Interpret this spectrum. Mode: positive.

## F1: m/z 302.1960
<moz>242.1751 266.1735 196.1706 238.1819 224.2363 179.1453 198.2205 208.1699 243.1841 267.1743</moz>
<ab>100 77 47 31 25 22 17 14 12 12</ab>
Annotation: Composition C15H28NO5+; not identified further. Confidence 0.97. Elutes at 285 s.
Annotated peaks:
  266.1735 C15H24NO3+ (loss of 2 H2O)
  242.1751 C13H24NO3+ (loss of C2H4O2)
  208.1699 C13H22NO+ (loss of C2H6O4)

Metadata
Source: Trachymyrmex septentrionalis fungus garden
MS platform: maXis
This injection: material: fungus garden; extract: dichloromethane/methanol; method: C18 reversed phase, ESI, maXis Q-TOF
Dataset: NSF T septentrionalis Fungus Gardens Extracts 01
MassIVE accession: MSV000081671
